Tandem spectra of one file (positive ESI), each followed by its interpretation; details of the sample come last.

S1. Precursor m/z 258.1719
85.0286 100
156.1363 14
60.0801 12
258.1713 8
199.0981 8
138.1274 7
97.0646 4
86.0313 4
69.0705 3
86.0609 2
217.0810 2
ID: CAR 6:1, C13H23NO4, [M+H]+; acylcarnitine by its class-specific fragments. Retention time: 521 s.
Peak formulas, by exact mass: 60.0801: C3H10N+; 85.0286: C4H5O2+; 97.0646: C6H9O+; 138.1274: C9H16N+; 199.0981: C10H15O4+ (loss of C3H9N); 258.1713: C13H24NO4+ precursor

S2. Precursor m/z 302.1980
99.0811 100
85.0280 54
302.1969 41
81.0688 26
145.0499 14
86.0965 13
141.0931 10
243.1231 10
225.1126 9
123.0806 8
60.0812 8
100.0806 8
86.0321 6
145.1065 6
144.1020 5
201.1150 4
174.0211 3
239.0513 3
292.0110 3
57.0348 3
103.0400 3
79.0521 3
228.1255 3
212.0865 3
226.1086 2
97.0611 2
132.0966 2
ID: Lipid: CAR 8:1;O (C15H27NO5, [M+H]+). Retention time: 538 s.
Peak formulas, by exact mass: 60.0812: C3H10N+; 85.0280: C4H5O2+; 86.0965: C5H12N+; 99.0811: C6H11O+; 123.0806: C8H11O+; 144.1020: C7H14NO2+; 145.0499: C6H9O4+; 225.1126: C12H17O4+ (loss of C3H11NO); 243.1231: C12H19O5+ (loss of C3H9N); 302.1969: C15H28NO5+ precursor

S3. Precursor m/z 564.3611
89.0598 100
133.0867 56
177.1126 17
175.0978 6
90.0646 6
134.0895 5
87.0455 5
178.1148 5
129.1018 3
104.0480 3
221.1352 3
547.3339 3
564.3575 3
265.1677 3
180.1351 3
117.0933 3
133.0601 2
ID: Level 3: C24H50O13 | [M+NH4]+ | dodecaethylene glycol or isomer | OCCOCCOCCOCCOCCOCCOCCOCCOCCOCCOCCOCCO. Compound class: Organic oxygen compounds > Organooxygen compounds. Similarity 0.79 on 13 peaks. Retention time: 562 s.
Peak formulas, by exact mass: 89.0598: C4H9O2+; 133.0867: C6H13O3+; 175.0978: C8H15O4+; 177.1126: C8H17O4+; 547.3339: C24H51O13+ (loss of NH3); 564.3575: C24H54NO13+ precursor

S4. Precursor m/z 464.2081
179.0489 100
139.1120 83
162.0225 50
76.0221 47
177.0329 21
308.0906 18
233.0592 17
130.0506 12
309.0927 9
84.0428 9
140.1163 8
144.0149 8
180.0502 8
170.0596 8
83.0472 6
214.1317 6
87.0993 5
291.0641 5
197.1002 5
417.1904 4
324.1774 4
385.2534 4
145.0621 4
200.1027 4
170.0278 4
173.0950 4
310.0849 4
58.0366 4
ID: [M+H]+ of C19H33N3O8S. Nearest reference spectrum 4-hydroxynonenal glutathione, CCCCCC(O)C(CC=O)SCC(NC(=O)CCC(N)C(=O)O)C(=O)NCC(=O)O; the fit is partial, so an isomer is as likely. Belongs to Organic acids and derivatives / Carboxylic acids and derivatives. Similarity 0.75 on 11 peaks. Retention time: 570 s.
Peak formulas, by exact mass: 76.0221: C2H6NS+; 130.0506: C5H8NO3+; 139.1120: C9H15O+; 162.0225: C5H8NO3S+; 308.0906: C10H18N3O6S+

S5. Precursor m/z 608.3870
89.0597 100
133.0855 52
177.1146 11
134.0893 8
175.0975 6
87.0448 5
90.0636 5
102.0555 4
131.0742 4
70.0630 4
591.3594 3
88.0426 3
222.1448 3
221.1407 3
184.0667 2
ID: C26H54O14, [M+NH4]+: HO-PEG13-OH or an isomer (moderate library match). O(CCOCCOCCO)CCOCCOCCOCCOCCOCCOCCOCCOCCOCCO. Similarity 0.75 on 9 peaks. Retention time: 573 s.
Peak formulas, by exact mass: 87.0448: C4H7O2+; 89.0597: C4H9O2+; 133.0855: C6H13O3+; 177.1146: C11H15NO+•

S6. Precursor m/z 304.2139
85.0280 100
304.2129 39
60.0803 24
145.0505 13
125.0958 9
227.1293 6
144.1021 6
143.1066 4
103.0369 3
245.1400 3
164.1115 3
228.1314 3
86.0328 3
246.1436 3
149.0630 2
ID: CAR 8:0;O, C15H29NO5, [M+H]+; acylcarnitine by its class-specific fragments. Retention time: 584 s.
Peak formulas, by exact mass: 60.0803: C3H10N+; 85.0280: C4H5O2+; 125.0958: C8H13O+; 144.1021: C7H14NO2+; 145.0505: C6H9O4+; 227.1293: C12H19O4+ (loss of C3H11NO); 304.2129: C15H30NO5+ precursor

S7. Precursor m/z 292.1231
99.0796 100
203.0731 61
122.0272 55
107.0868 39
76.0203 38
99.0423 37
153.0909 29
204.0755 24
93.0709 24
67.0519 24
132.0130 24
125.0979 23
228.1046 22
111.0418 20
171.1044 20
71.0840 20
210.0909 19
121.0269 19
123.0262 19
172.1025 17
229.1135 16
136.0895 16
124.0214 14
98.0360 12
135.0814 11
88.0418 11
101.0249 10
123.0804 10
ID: Likely formula C12H21NO5S ([M+H]+, ion C12H22NO5S+). Likely class: Carboxylic acids and derivatives. Retention time: 592 s.
Peak formulas, by exact mass: 93.0709: C7H9+; 99.0796: C6H11O+; 107.0868: C8H11+; 122.0272: C3H8NO2S+; 123.0262: C7H7S+; 123.0804: C8H11O+; 124.0214: C6H6NS+; 135.0814: C9H11O+; 136.0895: C9H12O+•; 153.0909: C9H13O2+; 203.0731: C9H15O3S+ (loss of C3H7NO2); 228.1046: C11H18NO2S+ (loss of CH2O2 + H2O)

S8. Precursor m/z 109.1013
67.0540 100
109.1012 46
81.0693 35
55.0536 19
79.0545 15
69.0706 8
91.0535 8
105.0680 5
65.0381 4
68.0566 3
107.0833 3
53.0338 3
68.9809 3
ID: Ion formula C8H13+; adduct and structure open. Retention time: 595 s.
Peak formulas, by exact mass: 55.0536: C4H7+ (loss of C4H6); 67.0540: C5H7+ (loss of C3H6); 69.0706: C5H9+ (loss of C3H4); 79.0545: C6H7+ (loss of C2H6); 81.0693: C6H9+ (loss of C2H4); 109.1012: C8H13+ precursor

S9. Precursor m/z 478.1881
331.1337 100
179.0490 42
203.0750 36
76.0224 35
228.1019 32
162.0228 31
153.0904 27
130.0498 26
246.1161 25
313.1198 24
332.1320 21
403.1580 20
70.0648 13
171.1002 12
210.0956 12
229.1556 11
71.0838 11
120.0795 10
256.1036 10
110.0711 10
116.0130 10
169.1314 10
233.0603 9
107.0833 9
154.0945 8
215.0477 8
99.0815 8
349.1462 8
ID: Likely formula C19H31N3O9S ([M+H]+, ion C19H32N3O9S+). Likely class: Carboxylic acids and derivatives. Retention time: 600 s.
Peak formulas, by exact mass: 70.0648: C4H8N+; 76.0224: C2H6NS+; 99.0815: C6H11O+; 110.0711: C5H8N3+; 130.0498: C5H8NO3+; 153.0904: C9H13O2+; 162.0228: C5H8NO3S+; 203.0750: C9H15O3S+; 210.0956: C11H16NOS+; 215.0477: C8H11N2O3S+; 229.1556: C11H21N2O3+; 246.1161: C11H20NO3S+; 256.1036: C8H18NO8+; 313.1198: C17H17N2O4+; 331.1337: C14H23N2O5S+; 332.1320: C18H22NO3S+; 403.1580: C16H25N3O9+•
Possible structures for C19H31N3O9S [M+H]+ (probability): CCCCCC(=O)C(CC(=O)O)SCC(NC(=O)CCC(N)C(=O)O)C(=O)NCC(=O)O (in silico), p=5%; NC(CCC(=O)NC(CSC1CC(=O)OC1CCCCCO)C(=O)NCC(=O)O)C(=O)O (in silico), p=4%; CCCCCC(=O)CC(SCC(NC(=O)CCC(N)C(=O)O)C(=O)NCC(=O)O)C(=O)O (in silico), p=3%; none of these, p=88%

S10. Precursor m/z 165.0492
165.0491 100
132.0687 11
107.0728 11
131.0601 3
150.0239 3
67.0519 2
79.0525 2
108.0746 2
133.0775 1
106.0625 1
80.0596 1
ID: Likely formula C8H8N2S ([M+H]+, ion C8H9N2S+). Likely class: Benzimidazoles. Retention time: 604 s.
Peak formulas, by exact mass: 107.0728: C7H9N+•; 131.0601: C8H7N2+ (loss of H2S); 132.0687: C8H8N2+•; 150.0239: C7H6N2S+•; 165.0491: C8H9N2S+ precursor
Possible structures for C8H8N2S [M+H]+ (probability): 5-methyl-1,3-dihydrobenzimidazole-2-thione, Cc1ccc2[nH]c(=S)[nH]c2c1, p=17%; 4-methyl-1,3-dihydrobenzimidazole-2-thione, Cc1cccc2[nH]c(=S)[nH]c12, p=9%; 1-Methyl-1,3-dihydro-2H-benzimidazole-2-thione, Cn1c(=S)[nH]c2ccccc21, p=6%; 3-methyl-1H-pyrazolo[1,5-a]pyridine-2-thione, Cc1c(=S)[nH]n2ccccc12, p=3%; none of these, p=65%

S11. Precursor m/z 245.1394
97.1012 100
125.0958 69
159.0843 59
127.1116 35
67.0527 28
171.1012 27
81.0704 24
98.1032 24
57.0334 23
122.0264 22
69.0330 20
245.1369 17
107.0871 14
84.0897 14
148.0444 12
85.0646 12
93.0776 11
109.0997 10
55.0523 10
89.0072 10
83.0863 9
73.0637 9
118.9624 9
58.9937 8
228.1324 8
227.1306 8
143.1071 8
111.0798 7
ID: Ion formula C12H21O5+; adduct and structure open. Retention time: 608 s.
Peak formulas, by exact mass: 57.0334: C3H5O+; 69.0330: C4H5O+; 81.0704: C6H9+; 83.0863: C6H11+; 85.0646: C5H9O+; 97.1012: C7H13+; 111.0798: C7H11O+; 125.0958: C8H13O+; 127.1116: C8H15O+; 143.1071: C8H15O2+; 171.1012: C9H15O3+ (loss of C3H6O2); 245.1369: C12H21O5+ precursor

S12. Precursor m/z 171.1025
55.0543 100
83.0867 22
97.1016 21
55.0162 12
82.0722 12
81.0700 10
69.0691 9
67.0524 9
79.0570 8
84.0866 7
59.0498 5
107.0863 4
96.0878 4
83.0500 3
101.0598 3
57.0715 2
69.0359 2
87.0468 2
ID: Ion formula C9H15O3+; adduct and structure open. Likely class: Lactones. Retention time: 634 s.
Peak formulas, by exact mass: 55.0543: C4H7+; 59.0498: C3H7O+; 69.0691: C5H9+; 81.0700: C6H9+ (loss of C3H6O3); 83.0867: C6H11+ (loss of C3H4O3); 97.1016: C7H13+ (loss of C2H2O3); 107.0863: C8H11+ (loss of CH2O2 + H2O)

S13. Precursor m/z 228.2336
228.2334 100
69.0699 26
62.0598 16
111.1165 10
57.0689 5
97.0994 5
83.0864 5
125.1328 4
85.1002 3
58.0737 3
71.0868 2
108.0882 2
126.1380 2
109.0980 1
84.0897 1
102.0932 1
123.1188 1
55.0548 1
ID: Likely formula C14H29NO ([M+H]+, ion C14H30NO+). Retention time: 648 s.
Peak formulas, by exact mass: 57.0689: C4H9+; 62.0598: C2H8NO+; 69.0699: C5H9+; 71.0868: C5H11+; 83.0864: C6H11+; 111.1165: C8H15+; 125.1328: C9H17+; 228.2334: C14H30NO+ precursor

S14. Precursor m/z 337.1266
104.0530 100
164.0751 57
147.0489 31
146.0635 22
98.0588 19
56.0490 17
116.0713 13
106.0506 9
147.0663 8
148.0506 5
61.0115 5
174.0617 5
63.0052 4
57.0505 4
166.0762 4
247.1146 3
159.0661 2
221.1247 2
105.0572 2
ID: Likely formula C13H24N2O4S2 ([M+H]+, ion C13H25N2O4S2+). Likely class: Carboxylic acids and derivatives. Retention time: 653 s.
Peak formulas, by exact mass: 56.0490: C3H6N+; 61.0115: C2H5S+; 104.0530: C4H10NS+; 106.0506: C3H8NO3+; 116.0713: C5H10NO2+; 146.0635: C6H12NOS+; 164.0751: C6H14NO2S+
Possible structures for C13H24N2O4S2 [M+H]+ (probability): COC(=O)C(CCSC)NC(=O)C(CCSC)NC(C)=O (in silico), p=20%; none of these, p=80%

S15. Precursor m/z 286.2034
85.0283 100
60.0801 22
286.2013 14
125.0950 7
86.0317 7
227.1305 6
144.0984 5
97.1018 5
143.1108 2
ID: Ion formula C15H28NO4+; adduct and structure open. Likely class: Fatty Acyls. Retention time: 659 s.
Peak formulas, by exact mass: 60.0801: C3H10N+; 85.0283: C4H5O2+; 97.1018: C7H13+; 286.2013: C15H28NO4+ precursor

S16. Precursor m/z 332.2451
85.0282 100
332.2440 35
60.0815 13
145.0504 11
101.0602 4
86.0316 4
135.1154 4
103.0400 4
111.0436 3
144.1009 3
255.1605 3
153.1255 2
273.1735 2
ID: Fragments are those of a acylcarnitine. Mass fits CAR 10:0;O, C17H33NO5, as [M+H]+. The places of the oxygens and of any double bond are not determined. Retention time: 710 s.
Peak formulas, by exact mass: 60.0815: C3H10N+; 85.0282: C4H5O2+; 101.0602: C5H9O2+; 145.0504: C6H9O4+; 332.2440: C17H34NO5+ precursor

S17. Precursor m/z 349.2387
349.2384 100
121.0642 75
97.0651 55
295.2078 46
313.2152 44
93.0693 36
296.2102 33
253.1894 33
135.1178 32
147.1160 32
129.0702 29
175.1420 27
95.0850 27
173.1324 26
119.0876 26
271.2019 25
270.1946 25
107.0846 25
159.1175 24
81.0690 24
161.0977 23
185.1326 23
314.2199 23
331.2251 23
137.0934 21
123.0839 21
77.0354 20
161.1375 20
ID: Likely formula C21H32O4 ([M+H]+, ion C21H33O4+). Likely class: Steroids and steroid derivatives. Retention time: 733 s.
Peak formulas, by exact mass: 81.0690: C6H9+; 93.0693: C7H9+; 95.0850: C7H11+; 97.0651: C6H9O+; 107.0846: C8H11+; 121.0642: C8H9O+; 129.0702: C10H9+; 135.1178: C10H15+; 147.1160: C11H15+; 159.1175: C12H15+; 173.1324: C13H17+; 185.1326: C14H17+; 295.2078: C21H27O+ (loss of 3 H2O); 313.2152: C21H29O2+ (loss of 2 H2O); 331.2251: C21H31O3+ (loss of H2O); 349.2384: C21H33O4+ precursor
Possible structures for C21H32O4 [M+H]+ (probability): 20beta-dihydrocorticosterone, CC12CCC(=O)C=C1CCC1C2C(O)CC2(C)C(C(O)CO)CCC12, p=45%; 17,20,21-Trihydroxypregn-4-en-3-one, CC12CCC(=O)C=C1CCC1C2CCC2(C)C1CCC2(O)C(O)CO, p=20%; CC(=O)C1(O)CCC2C3CCC4CC(O)CCC4(C)C3C(=O)CC21C, p=7%; none of these, p=28%

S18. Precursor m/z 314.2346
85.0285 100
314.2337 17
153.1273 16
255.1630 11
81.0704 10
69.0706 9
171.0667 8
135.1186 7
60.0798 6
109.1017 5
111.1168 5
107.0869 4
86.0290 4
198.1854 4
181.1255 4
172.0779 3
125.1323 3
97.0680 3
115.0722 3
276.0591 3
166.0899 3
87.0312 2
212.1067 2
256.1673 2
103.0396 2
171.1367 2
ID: Ion formula C17H32NO4+; adduct and structure open. Likely class: Fatty Acyls. Retention time: 748 s.
Peak formulas, by exact mass: 60.0798: C3H10N+; 69.0706: C5H9+; 81.0704: C6H9+; 85.0285: C4H5O2+; 109.1017: C8H13+; 111.1168: C8H15+; 153.1273: C10H17O+; 314.2337: C17H32NO4+ precursor

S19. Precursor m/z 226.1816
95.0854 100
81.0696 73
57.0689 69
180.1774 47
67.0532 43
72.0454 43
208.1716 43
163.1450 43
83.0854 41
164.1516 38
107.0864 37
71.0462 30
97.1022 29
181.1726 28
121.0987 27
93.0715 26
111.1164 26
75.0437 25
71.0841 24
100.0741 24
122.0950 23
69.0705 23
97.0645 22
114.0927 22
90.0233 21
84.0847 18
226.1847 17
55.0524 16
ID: Ion formula C13H24NO2+; adduct and structure open. Retention time: 785 s.
Peak formulas, by exact mass: 57.0689: C4H9+; 67.0532: C5H7+; 69.0705: C5H9+; 75.0437: C3H7O2+; 81.0696: C6H9+; 83.0854: C6H11+; 95.0854: C7H11+; 97.0645: C6H9O+; 97.1022: C7H13+; 107.0864: C8H11+; 111.1164: C8H15+

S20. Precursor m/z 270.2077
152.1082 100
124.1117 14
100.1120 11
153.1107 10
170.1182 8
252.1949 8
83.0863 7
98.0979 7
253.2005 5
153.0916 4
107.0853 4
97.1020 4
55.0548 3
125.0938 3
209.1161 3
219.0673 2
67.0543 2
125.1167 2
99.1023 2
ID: Likely formula C15H27NO3 ([M+H]+, ion C15H28NO3+). Retention time: 795 s.
Peak formulas, by exact mass: 83.0863: C6H11+; 100.1120: C6H14N+; 124.1117: C8H14N+; 152.1082: C9H14NO+; 153.0916: C9H13O2+; 170.1182: C9H16NO2+; 252.1949: C15H26NO2+ (loss of H2O)

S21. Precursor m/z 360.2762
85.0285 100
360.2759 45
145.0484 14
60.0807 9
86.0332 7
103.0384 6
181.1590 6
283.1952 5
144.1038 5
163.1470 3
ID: acylcarnitine; CAR 12:0;O; C19H37NO5; [M+H]+. Retention time: 808 s.
Peak formulas, by exact mass: 60.0807: C3H10N+; 85.0285: C4H5O2+; 103.0384: C4H7O3+; 181.1590: C12H21O+; 360.2759: C19H38NO5+ precursor

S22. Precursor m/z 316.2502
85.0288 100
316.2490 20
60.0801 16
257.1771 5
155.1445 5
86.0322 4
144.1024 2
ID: [M+H]+ of CAR 10:0, C17H33NO4; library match, given at the level the spectrum supports. The spectrum gives chain length, not branching or attachment site. Belongs to acylcarnitine. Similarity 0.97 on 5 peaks. Retention time: 812 s.
Peak formulas, by exact mass: 60.0801: C3H10N+; 85.0288: C4H5O2+; 144.1024: C7H14NO2+; 316.2490: C17H34NO4+ precursor

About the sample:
Organism: Homo sapiens
Acquired on: 6545 Q-TOF LC/MS
Run details: material: lung cancer cell lysate; strain: A549
Project: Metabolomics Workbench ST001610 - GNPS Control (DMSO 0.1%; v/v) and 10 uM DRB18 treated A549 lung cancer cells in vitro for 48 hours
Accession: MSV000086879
